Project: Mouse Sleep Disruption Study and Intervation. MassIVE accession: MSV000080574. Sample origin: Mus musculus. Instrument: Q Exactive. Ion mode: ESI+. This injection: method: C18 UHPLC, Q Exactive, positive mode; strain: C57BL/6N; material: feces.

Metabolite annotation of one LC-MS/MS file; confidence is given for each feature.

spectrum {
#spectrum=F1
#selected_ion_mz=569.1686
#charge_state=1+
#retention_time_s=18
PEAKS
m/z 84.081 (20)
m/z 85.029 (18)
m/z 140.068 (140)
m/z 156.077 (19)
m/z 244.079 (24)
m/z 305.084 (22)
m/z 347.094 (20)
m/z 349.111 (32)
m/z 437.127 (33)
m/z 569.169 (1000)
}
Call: Formula C28H21FN8O5 ([M+H]+), rings plus double bonds: 22. No structure assigned.
Peak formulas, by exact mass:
- 84.081 C5H10N+
- 85.029 C4H5O2+
- 156.077 C6H10N3O2+
- 437.127 C23H14FN8O+
- 569.169 C28H22FN8O5+ precursor

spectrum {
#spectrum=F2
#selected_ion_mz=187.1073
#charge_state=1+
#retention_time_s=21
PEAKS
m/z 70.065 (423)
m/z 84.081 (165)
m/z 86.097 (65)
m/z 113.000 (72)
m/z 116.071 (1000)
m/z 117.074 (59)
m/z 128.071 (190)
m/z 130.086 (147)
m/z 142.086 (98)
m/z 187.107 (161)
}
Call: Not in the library, but it fragments like H-thr-pro-oh (CC(O)C(N)C(=O)N1CCCC1C(=O)O) offset by -30.0106 = -CH2O. So [M+H]+ of C8H14N2O3. Treat the relationship as a lead only.
Peak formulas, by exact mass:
- 70.065 C4H8N+
- 84.081 C5H10N+
- 86.097 C5H12N+
- 116.071 C5H10NO2+ (loss of C3H5NO)
- 128.071 C6H10NO2+ (loss of C2H5NO)
- 130.086 C6H12NO2+ (loss of C2H3NO)
- 142.086 C7H12NO2+ (loss of CH3NO)
- 187.107 C8H15N2O3+ precursor

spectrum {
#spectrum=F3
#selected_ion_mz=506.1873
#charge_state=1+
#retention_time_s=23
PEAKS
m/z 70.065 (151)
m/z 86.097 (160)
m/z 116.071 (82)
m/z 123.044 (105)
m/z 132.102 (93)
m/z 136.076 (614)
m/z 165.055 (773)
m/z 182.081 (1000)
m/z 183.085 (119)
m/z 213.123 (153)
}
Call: C21H32NO13+; most likely C21H31NO13 as [M+H]+. No structure assigned. Likely class: Carboxylic acids and derivatives. Confidence 0.99.
Peak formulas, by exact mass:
- 70.065 C4H8N+
- 86.097 C5H12N+
- 116.071 C5H10NO2+
- 123.044 C7H7O2+
- 132.102 C6H14NO2+
- 136.076 C8H10NO+
- 165.055 C9H9O3+
- 182.081 C9H12NO3+

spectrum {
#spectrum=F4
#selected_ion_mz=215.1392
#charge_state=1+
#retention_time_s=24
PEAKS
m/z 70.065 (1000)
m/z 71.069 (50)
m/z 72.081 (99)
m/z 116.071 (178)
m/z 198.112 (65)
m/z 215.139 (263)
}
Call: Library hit: H-Pro-Val-OH; C10H18N2O3; [M+H]+; CC(C)C(NC(=O)C1CCCN1)C(=O)O. Class: Organic acids and derivatives > Carboxylic acids and derivatives.
Peak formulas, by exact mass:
- 70.065 C4H8N+ pyrrolinium (proline/pyrrolidine immonium)
- 72.081 C4H10N+ valine immonium
- 116.071 C5H10NO2+ from *NC(C(=O)O)C(C)C
- 215.139 C10H19N2O3+ precursor

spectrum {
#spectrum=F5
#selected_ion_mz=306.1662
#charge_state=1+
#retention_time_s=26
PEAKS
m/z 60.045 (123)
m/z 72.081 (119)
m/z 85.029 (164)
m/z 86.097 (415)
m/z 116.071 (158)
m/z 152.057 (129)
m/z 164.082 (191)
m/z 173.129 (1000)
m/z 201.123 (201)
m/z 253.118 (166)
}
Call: C12H24N3O6+; most likely C12H23N3O6 as [M+H]+. No structure assigned. Confidence 0.96.
Peak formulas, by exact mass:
- 60.045 C2H6NO+
- 72.081 C4H10N+
- 85.029 C4H5O2+
- 86.097 C5H12N+
- 116.071 C5H10NO2+
- 152.057 C7H8N2O2+•
- 164.082 C8H10N3O+
- 173.129 C8H17N2O2+
- 201.123 C9H17N2O3+
- 253.118 C12H17N2O4+ (loss of 2 H2O + NH3)

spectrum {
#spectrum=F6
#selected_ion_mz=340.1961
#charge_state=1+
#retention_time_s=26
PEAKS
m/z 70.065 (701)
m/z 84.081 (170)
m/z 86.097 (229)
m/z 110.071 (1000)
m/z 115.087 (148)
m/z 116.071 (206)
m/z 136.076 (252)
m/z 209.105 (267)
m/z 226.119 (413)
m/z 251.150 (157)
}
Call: C15H26N5O4+; most likely C15H25N5O4 as [M+H]+. No structure assigned. Likely class: Polypeptides. Confidence 0.91.
Peak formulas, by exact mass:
- 70.065 C4H8N+
- 84.081 C5H10N+
- 86.097 C5H12N+
- 110.071 C5H8N3+
- 115.087 C5H11N2O+
- 116.071 C5H10NO2+
- 136.076 C8H10NO+
- 209.105 C11H15NO3+•
- 226.119 C10H16N3O3+
- 251.150 C12H19N4O2+ (loss of C3H7NO2)

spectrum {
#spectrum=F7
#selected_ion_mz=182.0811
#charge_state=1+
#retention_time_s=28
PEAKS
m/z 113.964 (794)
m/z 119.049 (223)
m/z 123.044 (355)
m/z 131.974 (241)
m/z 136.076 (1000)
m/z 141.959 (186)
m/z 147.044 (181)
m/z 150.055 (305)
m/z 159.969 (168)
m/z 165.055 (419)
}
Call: The ion is C9H12NO3+. Likely class: Carboxylic acids and derivatives. May be an in-source fragment. Confidence 1.00.
Peak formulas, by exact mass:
- 119.049 C8H7O+ (loss of CH5NO2)
- 123.044 C7H7O2+ (loss of C2H5NO)
- 136.076 C8H10NO+ (loss of CH2O2)
- 147.044 C9H7O2+ (loss of H2O + NH3)
- 150.055 C8H8NO2+ (loss of CH4O)
- 165.055 C9H9O3+ (loss of NH3)

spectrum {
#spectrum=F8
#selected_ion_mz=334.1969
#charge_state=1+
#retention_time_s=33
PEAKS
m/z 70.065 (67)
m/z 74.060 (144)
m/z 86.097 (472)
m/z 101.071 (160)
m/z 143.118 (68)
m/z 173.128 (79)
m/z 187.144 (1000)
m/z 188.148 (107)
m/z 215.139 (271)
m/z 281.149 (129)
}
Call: C14H28N3O6+; most likely C14H27N3O6 as [M+H]+. No structure assigned. Likely class: Polypeptides. Confidence 0.97.
Candidates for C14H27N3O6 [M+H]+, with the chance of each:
- Thr-Leu-Thr, CC(C)CC(NC(=O)C(N)C(C)O)C(=O)NC(C(=O)O)C(C)O (0.19)
- Thr-Ile-Thr, CCC(C)C(NC(=O)C(N)C(C)O)C(=O)NC(C(=O)O)C(C)O (0.11)
- something else (0.70)
Peak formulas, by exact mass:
- 70.065 C4H8N+
- 74.060 C3H8NO+
- 86.097 C5H12N+
- 101.071 C4H9N2O+
- 143.118 C7H15N2O+
- 173.128 C8H17N2O2+
- 187.144 C9H19N2O2+
- 215.139 C10H19N2O3+
- 281.149 C14H21N2O4+ (loss of 2 H2O + NH3)

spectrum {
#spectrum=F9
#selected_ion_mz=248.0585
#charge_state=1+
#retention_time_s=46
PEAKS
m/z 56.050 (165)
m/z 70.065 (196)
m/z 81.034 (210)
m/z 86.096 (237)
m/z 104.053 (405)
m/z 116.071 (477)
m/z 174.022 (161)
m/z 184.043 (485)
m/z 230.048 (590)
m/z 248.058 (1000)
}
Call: The ion is C9H14NO5S+. Confidence 0.99.
Peak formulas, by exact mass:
- 56.050 C3H6N+
- 70.065 C4H8N+
- 81.034 C5H5O+
- 86.096 C5H12N+
- 104.053 C4H10NS+
- 116.071 C5H10NO2+
- 174.022 C6H8NO3S+ (loss of C3H6O2)
- 184.043 C8H10NO2S+ (loss of CH2O2 + H2O)
- 230.048 C9H12NO4S+ (loss of H2O)
- 248.058 C9H14NO5S+ precursor

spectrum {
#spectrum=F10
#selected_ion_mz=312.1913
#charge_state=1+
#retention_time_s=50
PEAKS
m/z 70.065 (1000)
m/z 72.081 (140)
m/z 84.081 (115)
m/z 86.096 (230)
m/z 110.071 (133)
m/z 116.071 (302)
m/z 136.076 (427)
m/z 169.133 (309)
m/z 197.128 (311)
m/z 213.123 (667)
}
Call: Formula C15H25N3O4, ion [M+H]+. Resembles Val-pro-pro (CC(C)C(N)C(=O)N1CCCC1C(=O)N1CCCC1C(=O)O) but not peak for peak; possibly an isomer. (Polypeptides).
Peak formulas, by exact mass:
- 70.065 C4H8N+
- 72.081 C4H10N+
- 116.071 C5H10NO2+
- 169.133 C9H17N2O+
- 197.128 C10H17N2O2+
- 213.123 C10H17N2O3+ (loss of C5H9NO)

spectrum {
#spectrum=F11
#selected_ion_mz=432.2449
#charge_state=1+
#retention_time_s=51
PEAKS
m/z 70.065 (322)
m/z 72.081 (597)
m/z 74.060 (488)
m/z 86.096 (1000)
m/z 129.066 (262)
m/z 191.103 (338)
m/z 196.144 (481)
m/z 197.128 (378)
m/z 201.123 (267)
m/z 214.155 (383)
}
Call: C18H34N5O7+; most likely C18H33N5O7 as [M+H]+. No structure assigned. Confidence 0.95.
Candidates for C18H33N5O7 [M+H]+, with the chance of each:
- CC(C)CC(NC(=O)C(N)CCC(N)=O)C(=O)NC(C)C(=O)NC(C(=O)O)C(C)O (in silico) (0.14)
- CCC(C)C(NC(=O)C(N)CCC(N)=O)C(=O)NC(C)C(=O)NC(C(=O)O)C(C)O (in silico) (0.04)
- something else (0.82)
Peak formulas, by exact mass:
- 70.065 C4H8N+
- 72.081 C4H10N+
- 74.060 C3H8NO+
- 86.096 C5H12N+
- 129.066 C5H9N2O2+
- 191.103 C7H15N2O4+
- 196.144 C10H18N3O+
- 197.128 C10H17N2O2+
- 201.123 C9H17N2O3+
- 214.155 C10H20N3O2+

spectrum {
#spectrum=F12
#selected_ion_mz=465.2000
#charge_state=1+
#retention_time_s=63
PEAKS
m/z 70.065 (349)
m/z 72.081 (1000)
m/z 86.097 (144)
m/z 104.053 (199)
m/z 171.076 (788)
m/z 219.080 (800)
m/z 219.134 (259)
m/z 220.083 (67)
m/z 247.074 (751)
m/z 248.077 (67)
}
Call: C18H33N4O8S+; most likely C18H32N4O8S as [M+H]+. No structure assigned. Confidence 0.96.
Candidates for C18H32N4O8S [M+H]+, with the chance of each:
- CSCCC(NC(=O)C(N)CC(=O)O)C(=O)NC(C(=O)NC(C(=O)O)C(C)O)C(C)C (in silico) (0.15)
- something else (0.85)
Peak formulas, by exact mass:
- 70.065 C4H8N+
- 72.081 C4H10N+
- 86.097 C5H12N+
- 104.053 C4H10NS+
- 171.076 C7H11N2O3+
- 219.134 C9H19N2O4+

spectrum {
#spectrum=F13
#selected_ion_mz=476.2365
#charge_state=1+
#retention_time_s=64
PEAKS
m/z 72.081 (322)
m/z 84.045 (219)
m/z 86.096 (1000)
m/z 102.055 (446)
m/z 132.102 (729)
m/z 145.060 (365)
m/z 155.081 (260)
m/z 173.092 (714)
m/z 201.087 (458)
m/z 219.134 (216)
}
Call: C19H34N5O9+; most likely C19H33N5O9 as [M+H]+. No structure assigned. Likely class: Polypeptides. Confidence 0.92.
Peak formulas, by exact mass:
- 72.081 C4H10N+
- 84.045 C4H6NO+
- 86.096 C5H12N+
- 102.055 C4H8NO2+
- 132.102 C6H14NO2+
- 145.060 C5H9N2O3+
- 155.081 C7H11N2O2+
- 173.092 C7H13N2O3+
- 201.087 C8H13N2O4+
- 219.134 C9H19N2O4+

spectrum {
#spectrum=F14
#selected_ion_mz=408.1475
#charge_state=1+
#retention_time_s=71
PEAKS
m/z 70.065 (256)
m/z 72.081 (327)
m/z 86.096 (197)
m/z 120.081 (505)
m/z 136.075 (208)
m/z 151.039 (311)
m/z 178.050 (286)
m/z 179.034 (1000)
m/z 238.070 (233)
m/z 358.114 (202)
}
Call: C16H26NO11+; most likely C16H25NO11 as [M+H]+. No structure assigned. Likely class: Organooxygen compounds. Confidence 0.94.
Candidates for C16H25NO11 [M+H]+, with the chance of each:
- COC1(C(=O)O)CC(O)C(NC(C)=O)C(C(OC(C)=O)C(O)COC(C)=O)O1 (in silico) (0.06)
- COC1(C(=O)O)CC(OC(C)=O)C(NC(C)=O)C(C(O)C(O)COC(C)=O)O1 (0.03)
- COC(COC(C)=O)C(OC(C)=O)C1OC(O)(C(=O)O)CC(O)C1NC(C)=O (in silico) (0.03)
- something else (0.88)
Peak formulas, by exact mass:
- 70.065 C4H8N+
- 72.081 C4H10N+
- 86.096 C5H12N+
- 120.081 C8H10N+
- 136.075 C8H10NO+
- 151.039 C8H7O3+
- 178.050 C9H8NO3+
- 179.034 C9H7O4+
- 358.114 C15H20NO9+ (loss of CH6O2)

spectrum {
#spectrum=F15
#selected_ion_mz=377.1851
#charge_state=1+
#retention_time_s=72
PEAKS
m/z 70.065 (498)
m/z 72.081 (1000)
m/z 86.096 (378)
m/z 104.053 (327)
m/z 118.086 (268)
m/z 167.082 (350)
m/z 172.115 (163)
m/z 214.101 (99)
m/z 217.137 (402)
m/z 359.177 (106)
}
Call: C15H29N4O5S+; most likely C15H28N4O5S as [M+H]+. No structure assigned. Confidence 0.94.
Peak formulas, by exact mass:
- 70.065 C4H8N+
- 72.081 C4H10N+
- 86.096 C5H12N+
- 104.053 C4H10NS+
- 118.086 C5H12NO2+
- 167.082 C8H11N2O2+
- 172.115 C9H18NS+
- 214.101 C9H16N3OS+
- 217.137 C10H21N2OS+
- 359.177 C15H27N4O4S+ (loss of H2O)

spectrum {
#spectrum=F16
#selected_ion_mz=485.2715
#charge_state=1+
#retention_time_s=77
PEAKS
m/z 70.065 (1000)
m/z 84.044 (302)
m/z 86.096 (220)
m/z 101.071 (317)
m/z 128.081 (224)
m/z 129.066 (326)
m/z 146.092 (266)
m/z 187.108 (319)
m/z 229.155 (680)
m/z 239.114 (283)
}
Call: The ion is C21H37N6O7+. Likely class: Polypeptides. Confidence 0.99.
Peak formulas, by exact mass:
- 70.065 C4H8N+
- 84.044 C4H6NO+
- 86.096 C5H12N+
- 101.071 C4H9N2O+
- 128.081 C5H10N3O+
- 129.066 C5H9N2O2+
- 146.092 C5H12N3O2+
- 187.108 C8H15N2O3+
- 229.155 C11H21N2O3+

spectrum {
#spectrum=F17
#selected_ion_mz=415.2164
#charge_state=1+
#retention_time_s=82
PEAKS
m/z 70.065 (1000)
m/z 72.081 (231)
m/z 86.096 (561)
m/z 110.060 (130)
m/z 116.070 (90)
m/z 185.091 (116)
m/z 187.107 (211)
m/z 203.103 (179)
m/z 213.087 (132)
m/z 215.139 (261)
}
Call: C18H31N4O7+; most likely C18H30N4O7 as [M+H]+. No structure assigned. Confidence 0.95.
Peak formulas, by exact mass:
- 70.065 C4H8N+
- 72.081 C4H10N+
- 86.096 C5H12N+
- 110.060 C6H8NO+
- 116.070 C5H10NO2+
- 185.091 C8H13N2O3+
- 187.107 C8H15N2O3+
- 203.103 C8H15N2O4+
- 213.087 C9H13N2O4+
- 215.139 C10H19N2O3+

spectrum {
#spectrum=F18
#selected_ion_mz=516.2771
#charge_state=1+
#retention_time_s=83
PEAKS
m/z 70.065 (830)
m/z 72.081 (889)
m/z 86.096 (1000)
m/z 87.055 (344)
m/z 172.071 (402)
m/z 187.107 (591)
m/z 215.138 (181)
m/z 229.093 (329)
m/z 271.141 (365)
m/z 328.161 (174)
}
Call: C21H38N7O8+; most likely C21H37N7O8 as [M+H]+. No structure assigned. Confidence 0.93.
Peak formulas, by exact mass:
- 70.065 C4H8N+
- 72.081 C4H10N+
- 86.096 C5H12N+
- 87.055 C3H7N2O+
- 172.071 C6H10N3O3+
- 187.107 C8H15N2O3+
- 215.138 C10H19N2O3+
- 271.141 C11H19N4O4+
- 328.161 C13H22N5O5+

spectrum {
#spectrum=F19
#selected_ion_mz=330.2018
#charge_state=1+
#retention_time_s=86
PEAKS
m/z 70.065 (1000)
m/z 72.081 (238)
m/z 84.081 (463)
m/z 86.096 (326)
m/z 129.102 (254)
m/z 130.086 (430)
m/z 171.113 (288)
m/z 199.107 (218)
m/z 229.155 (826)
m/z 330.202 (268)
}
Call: C15H28N3O5+; most likely C15H27N3O5 as [M+H]+. No structure assigned. Confidence 0.86.
Peak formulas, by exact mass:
- 70.065 C4H8N+
- 72.081 C4H10N+
- 84.081 C5H10N+
- 86.096 C5H12N+
- 129.102 C6H13N2O+
- 130.086 C6H12NO2+
- 171.113 C8H15N2O2+
- 199.107 C9H15N2O3+
- 229.155 C11H21N2O3+
- 330.202 C15H28N3O5+ precursor

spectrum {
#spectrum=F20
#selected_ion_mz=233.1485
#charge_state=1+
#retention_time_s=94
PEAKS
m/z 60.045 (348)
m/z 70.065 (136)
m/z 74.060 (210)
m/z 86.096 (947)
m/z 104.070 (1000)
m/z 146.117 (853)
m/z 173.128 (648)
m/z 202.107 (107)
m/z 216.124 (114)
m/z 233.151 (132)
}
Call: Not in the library, but it fragments like Ser-Ile (CCC(C)C(NC(=O)C(N)CO)C(=O)O) offset by +14.0157 = +CH2. Formula C10H20N2O4, [M+H]+. Treat the relationship as a lead only.
Peak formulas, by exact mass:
- 60.045 C2H6NO+
- 70.065 C4H8N+
- 74.060 C3H8NO+
- 86.096 C5H12N+
- 146.117 C7H16NO2+ (loss of C3H5NO2)
- 173.128 C8H17N2O2+ (loss of C2H4O2)
- 202.107 C9H16NO4+ (loss of CH5N)
- 216.124 C10H18NO4+ (loss of NH3)
- 233.151 C10H21N2O4+ precursor

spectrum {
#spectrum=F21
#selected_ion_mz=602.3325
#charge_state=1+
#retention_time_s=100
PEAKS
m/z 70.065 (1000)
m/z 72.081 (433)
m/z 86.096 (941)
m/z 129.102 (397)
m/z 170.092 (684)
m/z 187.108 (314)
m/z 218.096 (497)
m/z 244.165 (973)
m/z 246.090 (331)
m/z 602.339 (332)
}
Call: C26H48N7O7S+; most likely C26H47N7O7S as [M+H]+. No structure assigned. Likely class: Polypeptides. Confidence 1.00.
Candidates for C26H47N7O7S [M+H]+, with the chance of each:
- CCC(C)C(NC(=O)C(CCSC)NC(=O)C(N)CC(N)=O)C(=O)N1CCCC1C(=O)NC(CCCCN)C(=O)O (in silico) (0.07)
- CSCCC(NC(=O)C(N)CC(N)=O)C(=O)NC(CC(C)C)C(=O)N1CCCC1C(=O)NC(CCCCN)C(=O)O (in silico) (0.03)
- something else (0.90)
Peak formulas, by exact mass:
- 70.065 C4H8N+
- 72.081 C4H10N+
- 86.096 C5H12N+
- 129.102 C6H13N2O+
- 170.092 C7H12N3O2+
- 187.108 C8H15N2O3+
- 244.165 C11H22N3O3+
- 602.339 C26H48N7O7S+ precursor

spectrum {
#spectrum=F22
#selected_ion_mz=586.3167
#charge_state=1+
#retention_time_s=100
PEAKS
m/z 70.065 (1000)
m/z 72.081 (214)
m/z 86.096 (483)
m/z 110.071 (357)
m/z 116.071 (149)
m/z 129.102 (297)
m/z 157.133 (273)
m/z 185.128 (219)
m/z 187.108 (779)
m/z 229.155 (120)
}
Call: C25H44N7O9+; most likely C25H43N7O9 as [M+H]+. No structure assigned. Likely class: Polypeptides. Confidence 0.91.
Peak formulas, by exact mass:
- 70.065 C4H8N+
- 72.081 C4H10N+
- 86.096 C5H12N+
- 110.071 C5H8N3+
- 116.071 C5H10NO2+
- 129.102 C6H13N2O+
- 157.133 C8H17N2O+
- 185.128 C9H17N2O2+
- 187.108 C8H15N2O3+
- 229.155 C11H21N2O3+

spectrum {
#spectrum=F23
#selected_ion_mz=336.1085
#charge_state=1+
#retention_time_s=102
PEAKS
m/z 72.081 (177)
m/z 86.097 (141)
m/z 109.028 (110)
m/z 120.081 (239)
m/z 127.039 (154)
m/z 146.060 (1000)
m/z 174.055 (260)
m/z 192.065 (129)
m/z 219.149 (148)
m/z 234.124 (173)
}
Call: The ion is C16H18NO7+. Confidence 1.00.
Candidates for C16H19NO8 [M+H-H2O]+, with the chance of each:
- 2-oxindole-3-acetyl-glucose, O=C(CC1C(=O)Nc2ccccc21)OC1OC(CO)C(O)C(O)C1O (0.08)
- O=C(CC1C(=O)Nc2ccccc21)OCC1OC(O)C(O)C(O)C1O (in silico) (0.05)
- something else (0.87)
Peak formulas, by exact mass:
- 72.081 C4H10N+
- 86.097 C5H12N+
- 109.028 C6H5O2+
- 120.081 C8H10N+
- 127.039 C6H7O3+
- 146.060 C9H8NO+
- 174.055 C10H8NO2+
- 192.065 C10H10NO3+
- 234.124 C14H18O3+•

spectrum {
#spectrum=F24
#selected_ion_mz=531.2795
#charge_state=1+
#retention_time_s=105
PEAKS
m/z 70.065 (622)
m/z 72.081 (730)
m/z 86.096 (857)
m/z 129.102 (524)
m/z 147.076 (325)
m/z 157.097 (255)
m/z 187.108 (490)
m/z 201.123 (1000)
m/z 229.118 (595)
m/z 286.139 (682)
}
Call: C22H39N6O9+; most likely C22H38N6O9 as [M+H]+. No structure assigned. Likely class: Polypeptides. Confidence 0.97.
Peak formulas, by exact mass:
- 70.065 C4H8N+
- 72.081 C4H10N+
- 86.096 C5H12N+
- 129.102 C6H13N2O+
- 147.076 C5H11N2O3+
- 157.097 C7H13N2O2+
- 187.108 C8H15N2O3+
- 201.123 C9H17N2O3+
- 286.139 C12H20N3O5+

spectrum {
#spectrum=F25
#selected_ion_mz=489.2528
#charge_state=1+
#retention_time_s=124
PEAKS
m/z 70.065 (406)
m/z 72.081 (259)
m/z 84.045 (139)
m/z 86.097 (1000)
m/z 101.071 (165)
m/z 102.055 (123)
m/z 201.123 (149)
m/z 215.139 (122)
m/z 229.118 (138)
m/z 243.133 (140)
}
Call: C21H37N4O9+; most likely C21H36N4O9 as [M+H]+. No structure assigned. Likely class: Polypeptides. Confidence 0.90.
Peak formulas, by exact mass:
- 70.065 C4H8N+
- 72.081 C4H10N+
- 84.045 C4H6NO+
- 86.097 C5H12N+
- 101.071 C4H9N2O+
- 102.055 C4H8NO2+
- 201.123 C9H17N2O3+
- 215.139 C10H19N2O3+
- 229.118 C10H17N2O4+
- 243.133 C11H19N2O4+

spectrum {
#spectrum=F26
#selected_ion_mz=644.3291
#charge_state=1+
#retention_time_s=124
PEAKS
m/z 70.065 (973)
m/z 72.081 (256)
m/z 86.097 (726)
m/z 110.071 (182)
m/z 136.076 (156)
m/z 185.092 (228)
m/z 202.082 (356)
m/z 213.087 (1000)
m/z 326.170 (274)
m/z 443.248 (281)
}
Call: C27H46N7O11+; most likely C27H45N7O11 as [M+H]+. No structure assigned. Confidence 0.94.
Peak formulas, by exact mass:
- 70.065 C4H8N+
- 72.081 C4H10N+
- 86.097 C5H12N+
- 110.071 C5H8N3+
- 136.076 C8H10NO+
- 185.092 C8H13N2O3+
- 202.082 C7H12N3O4+

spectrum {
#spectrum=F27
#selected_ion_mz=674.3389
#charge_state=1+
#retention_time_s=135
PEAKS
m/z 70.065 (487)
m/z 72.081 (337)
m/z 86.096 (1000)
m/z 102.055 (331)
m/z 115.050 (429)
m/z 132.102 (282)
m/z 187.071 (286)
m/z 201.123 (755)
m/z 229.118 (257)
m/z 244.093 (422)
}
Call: C28H48N7O12+; most likely C28H47N7O12 as [M+H]+. No structure assigned. Likely class: Carboxylic acids and derivatives. Confidence 0.95.
Peak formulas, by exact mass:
- 70.065 C4H8N+
- 72.081 C4H10N+
- 86.096 C5H12N+
- 102.055 C4H8NO2+
- 115.050 C4H7N2O2+
- 132.102 C6H14NO2+
- 187.071 C7H11N2O4+
- 201.123 C9H17N2O3+

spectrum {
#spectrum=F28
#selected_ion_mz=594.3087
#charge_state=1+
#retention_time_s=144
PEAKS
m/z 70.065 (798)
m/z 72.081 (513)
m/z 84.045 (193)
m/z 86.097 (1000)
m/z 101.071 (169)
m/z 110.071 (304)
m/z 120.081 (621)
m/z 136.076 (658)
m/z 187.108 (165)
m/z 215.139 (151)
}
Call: C28H44N5O9+; most likely C28H43N5O9 as [M+H]+. No structure assigned. Likely class: Carboxylic acids and derivatives. Confidence 0.92.
Peak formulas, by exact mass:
- 70.065 C4H8N+
- 72.081 C4H10N+
- 84.045 C4H6NO+
- 86.097 C5H12N+
- 101.071 C4H9N2O+
- 110.071 C5H8N3+
- 120.081 C8H10N+
- 136.076 C8H10NO+
- 187.108 C8H15N2O3+
- 215.139 C10H19N2O3+

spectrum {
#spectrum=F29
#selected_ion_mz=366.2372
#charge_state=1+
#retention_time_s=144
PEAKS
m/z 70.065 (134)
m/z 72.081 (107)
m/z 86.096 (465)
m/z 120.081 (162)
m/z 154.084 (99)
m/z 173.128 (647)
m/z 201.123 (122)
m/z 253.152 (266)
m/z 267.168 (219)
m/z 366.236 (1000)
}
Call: C17H33N3NaO4+; most likely C17H33N3O4 as [M+Na]+. No structure assigned. Confidence 0.96.
Peak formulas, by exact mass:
- 70.065 C4H8N+
- 72.081 C4H10N+
- 86.096 C5H12N+
- 120.081 C8H10N+
- 154.084 C6H13NNaO2+
- 173.128 C8H17N2O2+
- 201.123 C9H17N2O3+
- 253.152 C11H22N2NaO3+
- 267.168 C12H24N2NaO3+ (loss of C5H9NO)
- 366.236 C17H33N3NaO4+ precursor

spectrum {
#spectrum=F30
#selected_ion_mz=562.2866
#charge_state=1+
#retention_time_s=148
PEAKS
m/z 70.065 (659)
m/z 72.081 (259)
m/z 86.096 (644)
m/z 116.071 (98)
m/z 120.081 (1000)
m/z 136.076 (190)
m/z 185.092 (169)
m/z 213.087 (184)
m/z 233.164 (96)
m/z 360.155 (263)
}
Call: C27H40N5O8+; most likely C27H39N5O8 as [M+H]+. No structure assigned. Likely class: Polypeptides. Confidence 0.94.
Peak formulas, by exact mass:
- 70.065 C4H8N+
- 72.081 C4H10N+
- 86.096 C5H12N+
- 116.071 C5H10NO2+
- 120.081 C8H10N+
- 136.076 C8H10NO+
- 185.092 C8H13N2O3+
- 213.087 C9H13N2O4+
- 233.164 C14H21N2O+
- 360.155 C18H22N3O5+

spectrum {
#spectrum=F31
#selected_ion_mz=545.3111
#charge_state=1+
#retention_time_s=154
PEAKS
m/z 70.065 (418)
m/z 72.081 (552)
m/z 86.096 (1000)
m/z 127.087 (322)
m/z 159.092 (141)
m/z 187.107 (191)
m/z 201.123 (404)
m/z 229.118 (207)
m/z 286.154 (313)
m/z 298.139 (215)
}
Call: C27H41N6O6+; most likely C27H40N6O6 as [M+H]+. No structure assigned. Likely class: Polypeptides. Confidence 0.96.
Peak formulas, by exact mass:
- 70.065 C4H8N+
- 72.081 C4H10N+
- 86.096 C5H12N+
- 127.087 C6H11N2O+
- 159.092 C10H11N2+
- 187.107 C8H15N2O3+
- 201.123 C9H17N2O3+
- 286.154 C16H20N3O2+
- 298.139 C13H20N3O5+

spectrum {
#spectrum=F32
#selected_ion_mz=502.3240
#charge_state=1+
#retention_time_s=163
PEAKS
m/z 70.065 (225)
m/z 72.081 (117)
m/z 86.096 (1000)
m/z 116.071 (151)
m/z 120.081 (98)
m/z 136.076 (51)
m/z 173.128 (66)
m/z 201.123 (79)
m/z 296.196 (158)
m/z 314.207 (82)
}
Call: C23H44N5O7+; most likely C23H43N5O7 as [M+H]+. No structure assigned. Confidence 0.96.
Peak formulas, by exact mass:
- 70.065 C4H8N+
- 72.081 C4H10N+
- 86.096 C5H12N+
- 116.071 C5H10NO2+
- 120.081 C8H10N+
- 136.076 C8H10NO+
- 173.128 C8H17N2O2+
- 201.123 C9H17N2O3+
- 296.196 C15H26N3O3+
- 314.207 C15H28N3O4+

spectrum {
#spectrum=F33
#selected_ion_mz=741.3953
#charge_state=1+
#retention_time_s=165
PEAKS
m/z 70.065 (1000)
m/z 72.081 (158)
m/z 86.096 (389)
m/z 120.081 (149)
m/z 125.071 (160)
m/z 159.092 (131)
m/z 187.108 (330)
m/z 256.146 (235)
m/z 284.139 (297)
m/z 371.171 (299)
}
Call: C36H53N8O9+; most likely C36H52N8O9 as [M+H]+. No structure assigned. Likely class: Polypeptides. Confidence 0.98.
Peak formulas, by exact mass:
- 70.065 C4H8N+
- 72.081 C4H10N+
- 86.096 C5H12N+
- 120.081 C8H10N+
- 125.071 C6H9N2O+
- 159.092 C10H11N2+
- 187.108 C8H15N2O3+
- 256.146 C17H20O2+•
- 284.139 C16H18N3O2+

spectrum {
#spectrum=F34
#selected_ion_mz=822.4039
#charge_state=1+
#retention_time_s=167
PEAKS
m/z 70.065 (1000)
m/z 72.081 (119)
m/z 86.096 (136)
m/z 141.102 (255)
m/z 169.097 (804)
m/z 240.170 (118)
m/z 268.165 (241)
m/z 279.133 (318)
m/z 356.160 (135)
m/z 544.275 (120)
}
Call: C41H56N7O11+; most likely C41H55N7O11 as [M+H]+. No structure assigned. Likely class: Carboxylic acids and derivatives. Confidence 0.95.
Peak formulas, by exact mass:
- 70.065 C4H8N+
- 72.081 C4H10N+
- 86.096 C5H12N+
- 141.102 C7H13N2O+
- 169.097 C8H13N2O2+
- 240.170 C12H22N3O2+
- 268.165 C13H22N3O3+
- 279.133 C14H19N2O4+

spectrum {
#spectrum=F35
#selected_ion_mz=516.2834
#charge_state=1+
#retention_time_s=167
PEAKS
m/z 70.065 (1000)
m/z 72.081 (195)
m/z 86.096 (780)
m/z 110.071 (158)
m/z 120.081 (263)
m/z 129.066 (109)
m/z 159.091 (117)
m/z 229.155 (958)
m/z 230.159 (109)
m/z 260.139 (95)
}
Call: C26H38N5O6+; most likely C26H37N5O6 as [M+H]+. No structure assigned. Confidence 0.96.
Candidates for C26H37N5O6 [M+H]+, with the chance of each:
- CCC(C)C(NC(=O)C1CCCN1C(=O)C(Cc1c[nH]c2ccccc12)NC(=O)C(N)C(C)O)C(=O)O (in silico) (0.09)
- CC(C)CC(NC(=O)C1CCCN1C(=O)C(Cc1c[nH]c2ccccc12)NC(=O)C(N)C(C)O)C(=O)O (in silico) (0.04)
- something else (0.87)
Peak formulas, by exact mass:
- 70.065 C4H8N+
- 72.081 C4H10N+
- 86.096 C5H12N+
- 110.071 C5H8N3+
- 120.081 C8H10N+
- 129.066 C5H9N2O2+
- 159.091 C10H11N2+
- 229.155 C11H21N2O3+
- 260.139 C14H18N3O2+

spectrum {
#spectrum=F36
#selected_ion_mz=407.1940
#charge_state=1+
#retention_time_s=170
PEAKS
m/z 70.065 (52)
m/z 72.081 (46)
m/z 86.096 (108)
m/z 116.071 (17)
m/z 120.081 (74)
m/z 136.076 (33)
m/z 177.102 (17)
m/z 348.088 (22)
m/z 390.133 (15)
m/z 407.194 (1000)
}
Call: C22H28N2NaO4+; most likely C22H28N2O4 as [M+Na]+. No structure assigned. This ion alone may not settle the call. Confidence 0.91.
Peak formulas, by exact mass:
- 70.065 C4H8N+
- 72.081 C4H10N+
- 86.096 C5H12N+
- 116.071 C5H10NO2+
- 120.081 C8H10N+
- 136.076 C8H10NO+
- 177.102 C10H13N2O+
- 407.194 C22H28N2NaO4+ precursor

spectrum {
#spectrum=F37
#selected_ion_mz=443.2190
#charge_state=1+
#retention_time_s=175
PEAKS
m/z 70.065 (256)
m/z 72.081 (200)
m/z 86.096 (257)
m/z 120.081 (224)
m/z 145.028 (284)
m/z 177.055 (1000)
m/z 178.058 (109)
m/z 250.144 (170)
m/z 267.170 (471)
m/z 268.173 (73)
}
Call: The ion is C24H31N2O6+. Likely class: Cinnamic acids and derivatives. Confidence 0.98.
Peak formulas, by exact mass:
- 70.065 C4H8N+
- 72.081 C4H10N+
- 86.096 C5H12N+
- 120.081 C8H10N+
- 145.028 C9H5O2+
- 177.055 C10H9O3+
- 250.144 C14H20NO3+
- 267.170 C14H23N2O3+

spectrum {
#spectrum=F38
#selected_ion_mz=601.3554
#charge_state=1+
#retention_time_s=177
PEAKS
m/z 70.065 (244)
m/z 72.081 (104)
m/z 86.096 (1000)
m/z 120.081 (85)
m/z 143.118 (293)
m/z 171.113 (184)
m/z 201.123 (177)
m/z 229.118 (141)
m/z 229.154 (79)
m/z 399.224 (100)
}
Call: C27H49N6O9+; most likely C27H48N6O9 as [M+H]+. No structure assigned. Likely class: Carboxylic acids and derivatives. Confidence 0.96.
Peak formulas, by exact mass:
- 70.065 C4H8N+
- 72.081 C4H10N+
- 86.096 C5H12N+
- 120.081 C8H10N+
- 143.118 C7H15N2O+
- 171.113 C8H15N2O2+
- 201.123 C9H17N2O3+
- 229.154 C11H21N2O3+
- 399.224 C18H31N4O6+
